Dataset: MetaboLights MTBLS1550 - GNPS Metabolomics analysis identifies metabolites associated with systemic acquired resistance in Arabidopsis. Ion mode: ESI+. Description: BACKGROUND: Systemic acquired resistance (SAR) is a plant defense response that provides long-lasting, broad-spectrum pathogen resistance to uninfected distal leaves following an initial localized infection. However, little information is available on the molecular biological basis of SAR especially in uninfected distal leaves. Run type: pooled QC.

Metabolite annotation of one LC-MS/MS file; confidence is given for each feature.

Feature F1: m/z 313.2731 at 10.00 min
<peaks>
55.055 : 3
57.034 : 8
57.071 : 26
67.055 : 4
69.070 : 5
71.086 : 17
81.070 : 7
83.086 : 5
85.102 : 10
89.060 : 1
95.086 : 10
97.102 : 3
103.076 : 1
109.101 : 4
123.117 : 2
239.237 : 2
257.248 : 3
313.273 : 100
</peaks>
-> [M+H-H2O]+ of MG 16:0, C19H38O4.
Peak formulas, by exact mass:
m/z 55.055 C4H7+
m/z 57.034 C3H5O+
m/z 57.071 C4H9+
m/z 67.055 C5H7+
m/z 69.070 C5H9+
m/z 71.086 C5H11+
m/z 81.070 C6H9+
m/z 83.086 C6H11+
m/z 85.102 C6H13+
m/z 95.086 C7H11+
m/z 97.102 C7H13+
m/z 109.101 C8H13+
m/z 123.117 C9H15+
m/z 239.237 C16H31O+ (loss of C3H6O2)
m/z 257.248 C16H33O2+ (loss of C3H4O)
m/z 313.273 precursor

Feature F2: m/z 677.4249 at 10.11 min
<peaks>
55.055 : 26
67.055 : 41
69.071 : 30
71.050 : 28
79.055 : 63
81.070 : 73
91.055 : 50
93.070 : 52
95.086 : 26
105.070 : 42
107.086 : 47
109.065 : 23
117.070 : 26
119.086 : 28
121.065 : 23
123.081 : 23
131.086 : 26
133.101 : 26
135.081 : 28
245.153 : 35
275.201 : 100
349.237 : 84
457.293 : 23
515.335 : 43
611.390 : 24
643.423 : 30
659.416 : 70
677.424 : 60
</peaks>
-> Tentative composition C38H61O10+.
Peak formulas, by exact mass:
m/z 55.055 C4H7+
m/z 67.055 C5H7+
m/z 69.071 C5H9+
m/z 71.050 C4H7O+
m/z 79.055 C6H7+
m/z 81.070 C6H9+
m/z 91.055 C7H7+
m/z 93.070 C7H9+
m/z 95.086 C7H11+
m/z 105.070 C8H9+
m/z 107.086 C8H11+
m/z 109.065 C7H9O+
m/z 117.070 C9H9+
m/z 119.086 C9H11+
m/z 121.065 C8H9O+
m/z 123.081 C8H11O+
m/z 131.086 C10H11+
m/z 133.101 C10H13+
m/z 135.081 C9H11O+
m/z 245.153 C16H21O2+
m/z 275.201 C18H27O2+
m/z 349.237 C21H33O4+
m/z 659.416 C38H59O9+ (loss of H2O)
m/z 677.424 precursor

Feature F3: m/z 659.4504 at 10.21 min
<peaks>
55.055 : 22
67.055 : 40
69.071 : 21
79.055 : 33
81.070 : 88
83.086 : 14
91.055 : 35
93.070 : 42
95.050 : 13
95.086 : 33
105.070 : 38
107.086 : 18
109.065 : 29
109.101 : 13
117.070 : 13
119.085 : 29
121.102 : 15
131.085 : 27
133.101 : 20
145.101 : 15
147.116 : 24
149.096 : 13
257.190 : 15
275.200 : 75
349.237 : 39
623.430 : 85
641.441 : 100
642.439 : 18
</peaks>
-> Tentative composition C39H63O8+.
Peak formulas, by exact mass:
m/z 55.055 C4H7+
m/z 67.055 C5H7+
m/z 69.071 C5H9+
m/z 79.055 C6H7+
m/z 81.070 C6H9+
m/z 83.086 C6H11+
m/z 91.055 C7H7+
m/z 93.070 C7H9+
m/z 95.050 C6H7O+
m/z 95.086 C7H11+
m/z 105.070 C8H9+
m/z 107.086 C8H11+
m/z 109.065 C7H9O+
m/z 109.101 C8H13+
m/z 117.070 C9H9+
m/z 119.085 C9H11+
m/z 121.102 C9H13+
m/z 131.085 C10H11+
m/z 133.101 C10H13+
m/z 145.101 C11H13+
m/z 147.116 C11H15+
m/z 149.096 C10H13O+
m/z 257.190 C18H25O+
m/z 275.200 C18H27O2+
m/z 349.237 C21H33O4+
m/z 623.430 C39H59O6+ (loss of 2 H2O)
m/z 641.441 C39H61O7+ (loss of H2O)
